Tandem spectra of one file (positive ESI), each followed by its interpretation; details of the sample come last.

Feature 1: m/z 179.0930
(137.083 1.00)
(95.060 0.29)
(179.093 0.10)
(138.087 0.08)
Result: Fragments: 137.083 C6H9N4+, 95.060 C5H7N2+. Ion formula C8H11N4O+; adduct and structure open. Confidence 1.00. It comes off at 0.0 min.

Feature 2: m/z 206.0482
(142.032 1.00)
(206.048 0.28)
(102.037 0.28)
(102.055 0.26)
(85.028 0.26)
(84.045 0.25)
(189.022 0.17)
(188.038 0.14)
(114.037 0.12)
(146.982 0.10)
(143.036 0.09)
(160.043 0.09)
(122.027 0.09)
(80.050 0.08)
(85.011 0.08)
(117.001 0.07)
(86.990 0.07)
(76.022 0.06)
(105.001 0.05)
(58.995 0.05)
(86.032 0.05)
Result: Main product ions: 189.022 C7H9O4S+, 142.032 C6H8NOS+, 102.055 C4H8NO2+, 102.037 C4H8NS+, 85.028 C4H5O2+, 84.045 C4H6NO+. Best ion formula, uncertain: C7H12NO4S+. Confidence 0.69. It comes off at 0.5 min.
Structure candidates for C7H11NO4S [M+H]+, most likely first: 15% O=C(O)CCC1NC(C(=O)O)CS1 (in silico) | 85% not listed

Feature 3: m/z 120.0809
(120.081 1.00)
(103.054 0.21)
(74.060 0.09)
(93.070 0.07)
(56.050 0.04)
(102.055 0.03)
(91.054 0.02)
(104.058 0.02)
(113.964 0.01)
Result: Assigned ions: 103.054 C8H7+, 93.070 C7H9+, 56.050 C3H6N+. Ion formula C8H10N+; adduct and structure open. Confidence 1.00. It comes off at 0.5 min.

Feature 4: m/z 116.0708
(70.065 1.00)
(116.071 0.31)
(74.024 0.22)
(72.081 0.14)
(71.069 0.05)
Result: Main product ions: 74.024 C2H4NO2+, 72.081 C4H10N+, 70.065 C4H8N+. Ion formula C5H10NO2+; adduct and structure open. Class: Carboxylic acids and derivatives. May be an in-source fragment. Confidence 1.00. It comes off at 0.7 min.

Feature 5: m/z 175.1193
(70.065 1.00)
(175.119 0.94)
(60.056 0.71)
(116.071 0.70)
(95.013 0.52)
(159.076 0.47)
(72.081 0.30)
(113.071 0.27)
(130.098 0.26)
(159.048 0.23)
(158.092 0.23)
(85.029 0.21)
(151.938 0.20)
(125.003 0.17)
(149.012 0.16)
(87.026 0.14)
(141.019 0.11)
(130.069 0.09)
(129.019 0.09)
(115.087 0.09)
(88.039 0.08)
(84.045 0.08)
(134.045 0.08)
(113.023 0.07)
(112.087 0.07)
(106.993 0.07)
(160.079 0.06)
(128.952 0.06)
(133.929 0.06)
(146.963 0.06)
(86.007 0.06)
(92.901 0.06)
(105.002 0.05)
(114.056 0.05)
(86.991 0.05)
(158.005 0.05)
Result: Main product ions: 116.071 C5H10NO2+, 72.081 C4H10N+, 70.065 C4H8N+. Ion formula C6H15N4O2+; adduct and structure open. Class: Carboxylic acids and derivatives. May be an in-source fragment. Confidence 1.00. It comes off at 0.8 min.

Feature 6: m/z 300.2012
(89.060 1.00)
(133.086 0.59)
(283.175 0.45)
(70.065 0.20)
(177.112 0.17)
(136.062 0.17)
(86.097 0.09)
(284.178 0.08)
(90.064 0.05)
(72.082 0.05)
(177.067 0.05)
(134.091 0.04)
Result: Fragment formulas: 283.175 C12H27O7+, 133.086 C6H13O3+, 89.060 C4H9O2+. Ion formula C12H30NO7+; adduct and structure open. Class: Organooxygen compounds. Confidence 1.00. It comes off at 1.6 min.

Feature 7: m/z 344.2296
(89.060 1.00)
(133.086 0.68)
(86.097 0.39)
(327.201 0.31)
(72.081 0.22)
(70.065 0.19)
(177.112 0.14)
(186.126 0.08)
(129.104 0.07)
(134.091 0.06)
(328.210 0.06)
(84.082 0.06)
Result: Fragment formulas: 133.086 C6H13O3+, 89.060 C4H9O2+. Ion formula C14H34NO8+; adduct and structure open. Class: Organooxygen compounds. Confidence 1.00. It comes off at 1.8 min.

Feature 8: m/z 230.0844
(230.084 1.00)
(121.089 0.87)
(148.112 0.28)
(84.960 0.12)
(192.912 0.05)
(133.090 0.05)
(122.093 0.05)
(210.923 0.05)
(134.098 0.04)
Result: Fragments: 148.112 C10H14N+, 134.098 C9H12N+. Likely formula C10H15NO3S ([M+H]+, ion C10H16NO3S+). Confidence 0.99. It comes off at 2.0 min.
Structure candidates for C10H15NO3S [M+H]+, most likely first: 10% Cc1cccc(C)c1NCCS(=O)(=O)O (in silico) | 6% Cc1ccc(N(C)CCS(=O)(=O)O)cc1 (in silico) | 3% Cc1cccc(NCCS(=O)(=O)O)c1C (in silico) | 81% not listed

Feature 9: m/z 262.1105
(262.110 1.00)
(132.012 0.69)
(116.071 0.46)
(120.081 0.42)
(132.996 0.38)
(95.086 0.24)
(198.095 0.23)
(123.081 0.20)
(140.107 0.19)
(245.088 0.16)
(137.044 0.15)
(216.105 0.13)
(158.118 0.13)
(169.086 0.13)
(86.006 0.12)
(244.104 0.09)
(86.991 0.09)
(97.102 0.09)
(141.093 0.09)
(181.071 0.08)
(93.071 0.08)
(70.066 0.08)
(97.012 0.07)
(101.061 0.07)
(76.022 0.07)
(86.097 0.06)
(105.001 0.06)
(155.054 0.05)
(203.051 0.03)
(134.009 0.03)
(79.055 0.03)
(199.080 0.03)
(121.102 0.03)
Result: Fragment formulas: 132.996 C4H5O3S+, 132.012 C4H6NO2S+, 120.081 C8H10N+, 116.071 C5H10NO2+. Likely formula C11H19NO4S ([M+H]+, ion C11H20NO4S+). Confidence 0.91. It comes off at 2.0 min.
Structure candidates for C11H19NO4S [M+H]+, most likely first: 15% O=C(O)CCCCCCC1NC(C(=O)O)CS1 (in silico) | 85% not listed

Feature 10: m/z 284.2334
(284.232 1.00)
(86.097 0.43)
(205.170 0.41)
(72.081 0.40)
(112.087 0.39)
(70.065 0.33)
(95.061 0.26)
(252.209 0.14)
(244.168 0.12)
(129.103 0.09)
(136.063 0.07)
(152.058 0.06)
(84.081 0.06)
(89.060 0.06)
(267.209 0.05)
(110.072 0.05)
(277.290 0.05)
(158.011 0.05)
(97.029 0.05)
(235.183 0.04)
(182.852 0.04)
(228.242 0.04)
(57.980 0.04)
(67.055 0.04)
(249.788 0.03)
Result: Fragments: 205.170 C13H21N2+, 112.087 C5H10N3+, 95.061 C5H7N2+, 86.097 C5H12N+, 72.081 C4H10N+, 70.065 C4H8N+. C15H30N3O2+ fits the precursor and fragments; [M+H]+ of C15H29N3O2. Structure not assigned. It comes off at 2.0 min.

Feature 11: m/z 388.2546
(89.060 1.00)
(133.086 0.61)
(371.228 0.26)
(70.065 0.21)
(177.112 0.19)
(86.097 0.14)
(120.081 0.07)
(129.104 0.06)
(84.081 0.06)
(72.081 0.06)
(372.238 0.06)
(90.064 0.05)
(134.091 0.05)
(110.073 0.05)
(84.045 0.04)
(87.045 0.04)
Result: Assigned ions: 371.228 C16H35O9+, 177.112 C8H17O4+, 133.086 C6H13O3+, 89.060 C4H9O2+, 87.045 C4H7O2+. Ion formula C16H38NO9+; adduct and structure open. Class: Organooxygen compounds. Confidence 0.99. It comes off at 2.0 min.

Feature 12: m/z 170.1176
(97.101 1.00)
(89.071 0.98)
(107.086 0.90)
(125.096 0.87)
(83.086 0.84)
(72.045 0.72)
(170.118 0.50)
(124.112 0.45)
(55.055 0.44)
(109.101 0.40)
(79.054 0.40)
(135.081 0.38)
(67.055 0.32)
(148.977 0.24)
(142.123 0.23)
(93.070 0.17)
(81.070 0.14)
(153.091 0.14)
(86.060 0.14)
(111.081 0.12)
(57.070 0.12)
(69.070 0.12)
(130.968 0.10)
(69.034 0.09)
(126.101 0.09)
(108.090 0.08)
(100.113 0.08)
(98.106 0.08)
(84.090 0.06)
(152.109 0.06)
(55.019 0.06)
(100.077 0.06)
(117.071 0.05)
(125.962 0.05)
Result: Ion formula C9H16NO2+; adduct and structure open. Confidence 1.00. It comes off at 2.2 min.

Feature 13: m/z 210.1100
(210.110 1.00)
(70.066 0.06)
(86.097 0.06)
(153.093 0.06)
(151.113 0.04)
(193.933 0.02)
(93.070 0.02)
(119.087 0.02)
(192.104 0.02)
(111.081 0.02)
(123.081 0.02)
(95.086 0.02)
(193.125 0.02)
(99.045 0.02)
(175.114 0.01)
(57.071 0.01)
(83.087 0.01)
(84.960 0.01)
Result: Likely formula C9H17NO3 ([M+Na]+, ion C9H17NNaO3+). Another ion of the same compound would help confirm this. Confidence 0.91. It comes off at 2.2 min.

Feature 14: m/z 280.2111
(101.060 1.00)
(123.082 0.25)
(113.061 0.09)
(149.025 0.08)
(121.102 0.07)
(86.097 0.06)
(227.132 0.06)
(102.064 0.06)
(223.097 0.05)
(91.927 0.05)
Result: Fragments: 121.102 C9H13+, 113.061 C6H9O2+, 101.060 C5H9O2+. Likely formula C13H26O5 ([M+NH4]+, ion C13H30NO5+). Confidence 0.94. It comes off at 2.7 min.

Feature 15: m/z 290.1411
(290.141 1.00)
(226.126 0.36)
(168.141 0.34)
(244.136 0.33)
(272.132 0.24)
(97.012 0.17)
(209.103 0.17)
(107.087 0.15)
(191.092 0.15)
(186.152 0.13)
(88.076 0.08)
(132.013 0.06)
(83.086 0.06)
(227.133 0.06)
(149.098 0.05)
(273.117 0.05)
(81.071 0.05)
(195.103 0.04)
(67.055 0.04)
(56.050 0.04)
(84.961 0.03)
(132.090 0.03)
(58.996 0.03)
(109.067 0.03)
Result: Main product ions: 272.132 C13H22NO3S+, 244.136 C12H22NO2S+, 226.126 C12H20NOS+. Likely formula C13H23NO4S ([M+H]+, ion C13H24NO4S+). Class: Carboxylic acids and derivatives. Confidence 0.94. It comes off at 2.8 min.
Structure candidates for C13H23NO4S [M+H]+, most likely first: 18% O=C(O)CCCCCCCCC1NC(C(=O)O)CS1 (in silico) | 82% not listed

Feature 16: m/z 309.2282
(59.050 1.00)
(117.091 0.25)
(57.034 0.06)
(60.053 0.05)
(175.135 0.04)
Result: Fragment formulas: 117.091 C6H13O2+, 59.050 C3H7O+, 57.034 C3H5O+. Likely formula C15H32O6 ([M+H]+, ion C15H33O6+). Class: Organooxygen compounds. Confidence 0.98. It comes off at 2.9 min.
Structure candidates for C15H32O6 [M+H]+, most likely first: 28% PPG (5), CC(O)COC(C)COC(C)COC(C)COC(C)CO | 8% CC(O)COCC(C)OC(C)COCC(C)OC(C)CO | 4% CC(O)COC(C)COCC(C)OCC(C)OCC(C)O | 3% OCCCOCCCOCCCOCCCOCCCO | 57% not listed

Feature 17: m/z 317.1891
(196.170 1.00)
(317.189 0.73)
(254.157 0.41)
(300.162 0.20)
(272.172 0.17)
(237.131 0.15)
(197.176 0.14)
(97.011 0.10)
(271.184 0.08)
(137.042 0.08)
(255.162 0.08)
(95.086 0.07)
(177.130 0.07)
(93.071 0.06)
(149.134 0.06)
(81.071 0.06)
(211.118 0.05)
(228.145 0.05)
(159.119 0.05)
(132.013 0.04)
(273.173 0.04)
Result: Fragment formulas: 254.157 C14H24NOS+, 196.170 C12H22NO+. Likely formula C15H28N2O3S ([M+H]+, ion C15H29N2O3S+). Class: Carboxylic acids and derivatives. Confidence 0.76. It comes off at 2.9 min.

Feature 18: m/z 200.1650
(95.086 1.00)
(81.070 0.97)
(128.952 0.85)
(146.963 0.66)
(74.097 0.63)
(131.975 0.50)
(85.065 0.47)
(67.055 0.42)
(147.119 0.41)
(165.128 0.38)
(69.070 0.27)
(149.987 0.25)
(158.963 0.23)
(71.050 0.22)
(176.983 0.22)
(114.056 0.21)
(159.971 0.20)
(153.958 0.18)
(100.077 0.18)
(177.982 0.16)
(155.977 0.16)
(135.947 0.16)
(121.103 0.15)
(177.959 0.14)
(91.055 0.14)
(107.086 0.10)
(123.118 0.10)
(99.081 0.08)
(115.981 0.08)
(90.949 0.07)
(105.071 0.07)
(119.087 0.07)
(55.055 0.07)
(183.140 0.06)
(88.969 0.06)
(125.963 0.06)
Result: Assigned ions: 165.128 C11H17O+, 95.086 C7H11+, 85.065 C5H9O+, 81.070 C6H9+, 74.097 C4H12N+, 67.055 C5H7+. Ion formula C11H22NO2+; adduct and structure open. Confidence 0.94. It comes off at 3.3 min.
Structure candidates for C11H21NO2 [M+H]+, most likely first: 15% 10-oxoundecanamide, CC(=O)CCCCCCCCC(N)=O | 8% 11-oxoundecanamide, NC(=O)CCCCCCCCCC=O | 77% not listed

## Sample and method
Species: Mus musculus
Mass spectrometer: Q-Exactive
Preparation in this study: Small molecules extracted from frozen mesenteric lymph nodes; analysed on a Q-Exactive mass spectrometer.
Material: mesenteric lymph node
Latitude and longitude as deposited: 32.84 N, 117.26 W
Medium: high-fat diet
Treatment: room air control
Time: 8 weeks
Genotype: LDLR knockout
Data set: Mouse Mesenteric Lymph Node Metabolites
Repository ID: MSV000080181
